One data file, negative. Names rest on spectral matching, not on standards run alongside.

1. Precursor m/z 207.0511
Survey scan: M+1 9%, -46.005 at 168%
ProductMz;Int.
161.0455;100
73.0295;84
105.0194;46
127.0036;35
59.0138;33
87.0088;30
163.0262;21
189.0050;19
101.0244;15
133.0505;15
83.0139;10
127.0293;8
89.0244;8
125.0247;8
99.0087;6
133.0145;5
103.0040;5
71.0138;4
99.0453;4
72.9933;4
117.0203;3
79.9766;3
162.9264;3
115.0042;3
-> Ion formula C7H11O7-; adduct and structure open. Confidence 1.00. Observed at 71 s. CE 30.
Annotated peaks: 59.0138 C2H3O2- (loss of C5H8O5); 71.0138 C3H3O2- (loss of C4H8O5); 72.9933 C2HO3- (loss of C5H10O4); 73.0295 C3H5O2- (loss of C4H6O5); 83.0139 C4H3O2- (loss of C3H8O5); 87.0088 C3H3O3- (loss of C4H8O4); 89.0244 C3H5O3- (loss of C4H6O4); 99.0087 C4H3O3- (loss of C3H8O4); 99.0453 C5H7O2- (loss of C2H4O5); 101.0244 C4H5O3- (loss of C3H6O4); 103.0040 C3H3O4- (loss of C4H8O3); 105.0194 C3H5O4- (loss of C4H6O3); 125.0247 C6H5O3- (loss of CH6O4); 127.0036 C5H3O4- (loss of C2H8O3); 133.0145 C4H5O5- (loss of C3H6O2); 133.0505 C5H9O4- (loss of C2H2O3); 161.0455 C6H9O5- (loss of CH2O2)

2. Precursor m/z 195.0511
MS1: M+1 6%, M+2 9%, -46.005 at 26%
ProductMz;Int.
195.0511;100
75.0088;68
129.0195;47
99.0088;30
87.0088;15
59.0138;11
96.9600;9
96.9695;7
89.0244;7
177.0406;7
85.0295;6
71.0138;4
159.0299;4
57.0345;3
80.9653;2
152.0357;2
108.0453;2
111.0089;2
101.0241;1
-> Tentative: Gluconic acid (C6H12O7, [M-H]-), O=C(O)C(O)C(O)C(O)C(O)CO, or a close isomer. Observed at 71 s. CE 30.
Annotated peaks: 57.0345 C3H5O- (loss of C3H6O6); 59.0138 C2H3O2- (loss of C4H8O5); 71.0138 C3H3O2- (loss of C3H8O5); 75.0088 C2H3O3- (loss of C4H8O4); 85.0295 C4H5O2- (loss of C2H6O5); 87.0088 C3H3O3- (loss of C3H8O4); 89.0244 C3H5O3- (loss of C3H6O4); 99.0088 C4H3O3- (loss of C2H8O4); 129.0195 C5H5O4- (loss of CH6O3); 159.0299 C6H7O5- (loss of 2 H2O); 177.0406 C6H9O6- (loss of H2O); 195.0511 C6H11O7- (precursor)

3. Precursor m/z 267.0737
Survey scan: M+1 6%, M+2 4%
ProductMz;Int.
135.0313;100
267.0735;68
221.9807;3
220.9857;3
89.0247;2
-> Ion formula C10H11N4O5-; adduct and structure open. Confidence 0.94. Observed at 71 s. CE 30.
Annotated peaks: 135.0313 C5H3N4O- (loss of C5H8O4); 267.0735 C10H11N4O5- (precursor)

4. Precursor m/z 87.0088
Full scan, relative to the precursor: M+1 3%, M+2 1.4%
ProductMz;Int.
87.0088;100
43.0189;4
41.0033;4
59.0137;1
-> Ion formula C3H3O3-; adduct and structure open. Confidence 1.00. Observed at 72 s. CE 30.
Annotated peaks: 41.0033 C2HO- (loss of CH2O2); 43.0189 C2H3O- (loss of CO2); 59.0137 C2H3O2- (loss of CO); 87.0088 C3H3O3- (precursor)

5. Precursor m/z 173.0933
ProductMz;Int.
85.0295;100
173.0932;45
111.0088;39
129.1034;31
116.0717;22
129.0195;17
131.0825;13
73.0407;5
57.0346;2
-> Ion C7H13N2O3-, likely [M-H]- of C7H14N2O3; structure open. Likely class: Carboxylic acids and derivatives. Confidence 0.97. Observed at 72 s. CE 30.
Annotated peaks: 73.0407 C2H5N2O- (loss of C5H8O2); 85.0295 C4H5O2- (loss of C3H8N2O); 116.0717 C5H10NO2- (loss of C2H3NO); 129.1034 C6H13N2O- (loss of CO2); 131.0825 C5H11N2O2- (loss of C2H2O); 173.0932 C7H13N2O3- (precursor)

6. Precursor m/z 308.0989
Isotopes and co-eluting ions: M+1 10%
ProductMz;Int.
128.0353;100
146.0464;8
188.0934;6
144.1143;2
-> Ion C11H18NO9-, likely [M-H]- of C11H19NO9; structure open. Confidence 0.94. Observed at 72 s. CE 30.
Annotated peaks: 128.0353 C5H6NO3- (loss of C6H12O6); 146.0464 C5H8NO4- (loss of C6H10O5); 188.0934 C8H14NO4- (loss of C3H4O5)
Chance of each structure for C11H19NO9 [M-H]-: NC(CCC(=O)OC1OC(CO)C(O)C(O)C1O)C(=O)O, p=0.10; NC(CCC(=O)OC(C=O)C(O)C(O)C(O)CO)C(=O)O, p=0.06; NC(CCC(=O)O)C(=O)OCC(=O)C(O)C(O)C(O)CO, p=0.03; something else, p=0.81

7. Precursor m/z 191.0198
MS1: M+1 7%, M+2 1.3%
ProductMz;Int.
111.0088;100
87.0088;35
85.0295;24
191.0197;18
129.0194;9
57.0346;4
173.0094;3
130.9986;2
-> Citric acid, C6H8O7, [M-H]-, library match (level 2). SMILES O=C(O)CC(O)(CC(=O)O)C(=O)O. Class: Organic acids and derivatives / Carboxylic acids and derivatives. Observed at 73 s. CE 30.
Annotated peaks: 57.0346 C3H5O- (loss of C3H2O6); 85.0295 C4H5O2- (loss of C2H2O5); 87.0088 C3H3O3- (loss of C3H4O4); 111.0088 C5H3O3- (loss of CH4O4); 129.0194 C5H5O4- (loss of CH2O3); 130.9986 C4H3O5- from *C(O)(CC(=O)O)C(=O)O; 173.0094 C6H5O6- (loss of H2O); 191.0197 C6H7O7- (precursor)

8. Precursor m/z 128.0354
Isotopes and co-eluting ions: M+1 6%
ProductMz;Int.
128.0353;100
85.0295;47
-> Ion formula C5H6NO3-; adduct and structure open. Possibly formed in the source. Confidence 1.00. Observed at 73 s. CE 30.
Annotated peaks: 85.0295 C4H5O2- (loss of HNCO); 128.0353 C5H6NO3- (precursor)

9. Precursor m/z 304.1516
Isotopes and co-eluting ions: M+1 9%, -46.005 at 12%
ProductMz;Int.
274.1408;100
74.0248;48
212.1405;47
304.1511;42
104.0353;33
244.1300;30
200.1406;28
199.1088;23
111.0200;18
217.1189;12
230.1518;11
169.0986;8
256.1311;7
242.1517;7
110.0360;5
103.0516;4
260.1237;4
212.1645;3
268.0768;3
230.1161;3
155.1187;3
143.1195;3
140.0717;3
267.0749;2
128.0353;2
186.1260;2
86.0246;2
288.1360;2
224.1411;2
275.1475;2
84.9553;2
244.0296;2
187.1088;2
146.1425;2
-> Ion formula C12H22N3O6-; adduct and structure open. Likely class: Polypeptides. Confidence 1.00. Observed at 73 s. CE 30.
Annotated peaks: 74.0248 C2H4NO2-; 103.0516 C3H7N2O2-; 104.0353 C3H6NO3-; 110.0360 C4H4N3O- (loss of C8H18O5); 111.0200 C4H3N2O2- (loss of C8H19NO4); 169.0986 C8H13N2O2- (loss of C4H9NO4); 199.1088 C9H15N2O3- (loss of C3H7NO3); 200.1406 C9H18N3O2- (loss of C3H4O4); 212.1405 C10H18N3O2- (loss of C2H4O4); 217.1189 C9H17N2O4- (loss of C3H5NO2); 230.1518 C10H20N3O3- (loss of C2H2O3); 242.1517 C11H20N3O3- (loss of CH2O3); 244.1300 C10H18N3O4- (loss of C2H4O2); 256.1311 C11H18N3O4- (loss of CH4O2); 274.1408 C11H20N3O5- (loss of CH2O); 304.1511 C12H22N3O6- (precursor)

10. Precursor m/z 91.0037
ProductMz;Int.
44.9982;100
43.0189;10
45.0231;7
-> Ion formula C2H3O4-; adduct and structure open. This ion alone may not settle the call. Confidence 0.98. Observed at 73 s. CE 30.
Annotated peaks: 44.9982 CHO2- (loss of CH2O2)

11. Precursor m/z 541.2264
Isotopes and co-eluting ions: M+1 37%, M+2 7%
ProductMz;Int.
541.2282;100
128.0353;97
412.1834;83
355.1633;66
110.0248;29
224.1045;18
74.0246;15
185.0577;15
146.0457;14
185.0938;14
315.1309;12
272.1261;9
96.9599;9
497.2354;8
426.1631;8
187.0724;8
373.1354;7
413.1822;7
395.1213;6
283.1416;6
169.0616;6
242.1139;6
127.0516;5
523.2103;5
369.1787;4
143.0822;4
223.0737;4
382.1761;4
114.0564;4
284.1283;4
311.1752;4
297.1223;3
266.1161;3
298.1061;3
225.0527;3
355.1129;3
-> Ion formula C22H33N6O10-; adduct and structure open. Confidence 0.97. Observed at 73 s. CE 30.
Annotated peaks: 74.0246 C2H4NO2-; 110.0248 C5H4NO2-; 127.0516 C5H7N2O2-; 128.0353 C5H6NO3-; 143.0822 C6H11N2O2-; 146.0457 C5H8NO4-; 169.0616 C7H9N2O3-; 185.0938 C8H13N2O3-; 187.0724 C7H11N2O4-; 223.0737 C11H7N6-; 224.1045 C10H14N3O3-; 242.1139 C10H16N3O4-; 272.1261 C11H18N3O5-; 283.1416 C12H19N4O4-; 315.1309 C12H19N4O6-; 369.1787 C16H25N4O6- (loss of C6H8N2O4); 373.1354 C14H21N4O8- (loss of C8H12N2O2); 395.1213 C16H19N4O8- (loss of C6H14N2O2); 412.1834 C17H26N5O7- (loss of C5H7NO3); 426.1631 C17H24N5O8- (loss of C5H9NO2); 497.2354 C21H33N6O8- (loss of CO2); 541.2282 C22H33N6O10- (precursor)

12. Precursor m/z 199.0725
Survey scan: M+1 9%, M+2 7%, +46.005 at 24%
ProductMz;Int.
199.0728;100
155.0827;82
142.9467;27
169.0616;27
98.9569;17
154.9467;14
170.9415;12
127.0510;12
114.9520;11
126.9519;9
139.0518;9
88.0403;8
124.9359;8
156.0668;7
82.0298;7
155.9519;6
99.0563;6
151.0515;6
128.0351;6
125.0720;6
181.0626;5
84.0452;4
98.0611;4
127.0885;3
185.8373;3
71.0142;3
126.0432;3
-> Ion formula C8H11N2O4-; adduct and structure open. Likely class: Carboxylic acids and derivatives. Confidence 0.98. Observed at 73 s. CE 30.
Annotated peaks: 82.0298 C4H4NO- (loss of C4H7NO3); 84.0452 C4H6NO- (loss of C4H5NO3); 88.0403 C3H6NO2- (loss of C5H5NO2); 98.0611 C5H8NO- (loss of C3H3NO3); 99.0563 C4H7N2O- (loss of C4H4O3); 125.0720 C6H9N2O- (loss of C2H2O3); 127.0510 C5H7N2O2- (loss of C3H4O2); 128.0351 C5H6NO3- (loss of C3H5NO); 139.0518 C6H7N2O2- (loss of C2H4O2); 151.0515 C7H7N2O2- (loss of CH4O2); 155.0827 C7H11N2O2- (loss of CO2); 156.0668 C7H10NO3- (loss of HNCO); 169.0616 C7H9N2O3- (loss of CH2O); 181.0626 C8H9N2O3- (loss of H2O); 199.0728 C8H11N2O4- (precursor)

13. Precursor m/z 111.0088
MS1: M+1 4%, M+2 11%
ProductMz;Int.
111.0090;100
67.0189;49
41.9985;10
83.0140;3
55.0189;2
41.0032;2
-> Ion formula C5H3O3-; adduct and structure open. Confidence 1.00. Observed at 73 s. CE 30.
Annotated peaks: 67.0189 C4H3O- (loss of CO2); 83.0140 C4H3O2- (loss of CO); 111.0090 C5H3O3- (precursor)

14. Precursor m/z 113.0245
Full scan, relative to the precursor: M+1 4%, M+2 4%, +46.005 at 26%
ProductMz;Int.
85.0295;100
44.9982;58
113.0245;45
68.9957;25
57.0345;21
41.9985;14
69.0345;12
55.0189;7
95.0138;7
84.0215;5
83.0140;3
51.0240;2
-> Ion formula C5H5O3-; adduct and structure open. Confidence 1.00. Observed at 73 s. CE 30.
Annotated peaks: 44.9982 CHO2- (loss of C4H4O); 55.0189 C3H3O- (loss of C2H2O2); 57.0345 C3H5O- (loss of C2O2); 69.0345 C4H5O- (loss of CO2); 85.0295 C4H5O2- (loss of CO); 95.0138 C5H3O2- (loss of H2O); 113.0245 C5H5O3- (precursor)

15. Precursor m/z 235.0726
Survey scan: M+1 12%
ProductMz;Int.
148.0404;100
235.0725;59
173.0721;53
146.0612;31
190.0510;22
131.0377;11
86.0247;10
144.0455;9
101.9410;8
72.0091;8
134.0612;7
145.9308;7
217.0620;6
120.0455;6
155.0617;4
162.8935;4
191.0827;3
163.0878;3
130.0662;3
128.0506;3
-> Ion C11H11N2O4-, likely [M-H]- of C11H12N2O4; structure open. Confidence 1.00. Observed at 73 s. CE 30.
Annotated peaks: 72.0091 C2H2NO2- (loss of C9H9NO2); 86.0247 C3H4NO2- (loss of C8H7NO2); 120.0455 C7H6NO- (loss of C4H5NO3); 131.0377 C8H5NO-•; 134.0612 C8H8NO- (loss of C3H3NO3); 144.0455 C9H6NO- (loss of C2H5NO3); 146.0612 C9H8NO- (loss of C2H3NO3); 148.0404 C8H6NO2- (loss of C3H5NO2); 155.0617 C10H7N2- (loss of CH4O4); 173.0721 C10H9N2O- (loss of CH2O3); 190.0510 C10H8NO3- (loss of CH3NO); 217.0620 C11H9N2O3- (loss of H2O); 235.0725 C11H11N2O4- (precursor)
Chance of each structure for C11H12N2O4 [M-H]-: Formylkynurenine, NC(CC(=O)c1ccccc1NC=O)C(=O)O, p=0.36; 3-(3-hydroxy-2-oxo-2,3-dihydro-1H-indol-3-yl)-alanine, NC(CC1(O)C(=O)Nc2ccccc21)C(=O)O, p=0.24; 2-amino-3-(1-hydroxy-2-oxo-3H-indol-3-yl)propanoic acid, NC(CC1C(=O)N(O)c2ccccc21)C(=O)O, p=0.10; O=C(O)C1CC2(O)c3ccccc3NC2(O)N1, p=0.09; O=C(O)C1CC2c3ccccc3N(O)C2(O)N1, p=0.08; something else, p=0.13

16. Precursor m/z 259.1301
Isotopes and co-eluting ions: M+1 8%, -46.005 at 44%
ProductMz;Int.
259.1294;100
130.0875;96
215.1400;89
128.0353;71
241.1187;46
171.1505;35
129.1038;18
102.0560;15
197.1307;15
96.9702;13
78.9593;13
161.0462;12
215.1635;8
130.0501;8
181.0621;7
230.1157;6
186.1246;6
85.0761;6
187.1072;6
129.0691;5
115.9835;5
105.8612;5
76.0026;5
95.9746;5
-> Ion formula C11H19N2O5-; adduct and structure open. Likely class: Carboxylic acids and derivatives. Confidence 1.00. Observed at 73 s. CE 30.
Annotated peaks: 102.0560 C4H8NO2- (loss of C7H11NO3); 128.0353 C5H6NO3- (loss of C6H13NO2); 129.1038 C6H13N2O- (loss of C5H6O4); 130.0501 C5H8NO3- (loss of C6H11NO2); 130.0875 C6H12NO2- (loss of C5H7NO3); 161.0462 C6H9O5- (loss of C5H10N2); 171.1505 C9H19N2O- (loss of C2O4); 181.0621 C8H9N2O3- (loss of C3H10O2); 215.1400 C10H19N2O3- (loss of CO2); 241.1187 C11H17N2O4- (loss of H2O); 259.1294 C11H19N2O5- (precursor)

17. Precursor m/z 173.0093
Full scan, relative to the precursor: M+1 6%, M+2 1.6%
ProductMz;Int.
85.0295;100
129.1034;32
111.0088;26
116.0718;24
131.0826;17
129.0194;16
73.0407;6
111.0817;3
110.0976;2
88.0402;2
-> Ion C6H5O6-, likely [M-H]- of C6H6O6; structure open. Likely class: Carboxylic acids and derivatives. Confidence 0.98. Observed at 74 s. CE 30.
Annotated peaks: 85.0295 C4H5O2- (loss of C2O4); 111.0088 C5H3O3- (loss of CH2O3); 129.0194 C5H5O4- (loss of CO2)
Chance of each structure for C6H6O6 [M-H]-: Aconitic acid, O=C(O)C=C(CC(=O)O)C(=O)O, p=0.29; 3,4-dihydroxyhexa-2,4-dienedioic acid, O=C(O)C=C(O)C(O)=CC(=O)O, p=0.19; 3-(carboxymethyl)-4-oxooxetane-2-carboxylic acid, O=C(O)CC1C(=O)OC1C(=O)O, p=0.09; something else, p=0.43

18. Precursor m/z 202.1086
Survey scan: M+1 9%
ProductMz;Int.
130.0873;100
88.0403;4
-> Ion formula C9H16NO4-; adduct and structure open. Likely class: Carboxylic acids and derivatives. Confidence 1.00. Observed at 75 s. CE 30.
Annotated peaks: 130.0873 C6H12NO2- (loss of C3H4O2)

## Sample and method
Organism: Lacticaseibacillus casei
Instrument: Thermo Orbitrap Exploris 120
Run details: treatment: hydrogen peroxide oxidative stress; medium: MRS; time: 2 hours; material: bacterial cells; method: negative ion mode, reversed phase; dose: 1.5 mM; genotype: wild type
Data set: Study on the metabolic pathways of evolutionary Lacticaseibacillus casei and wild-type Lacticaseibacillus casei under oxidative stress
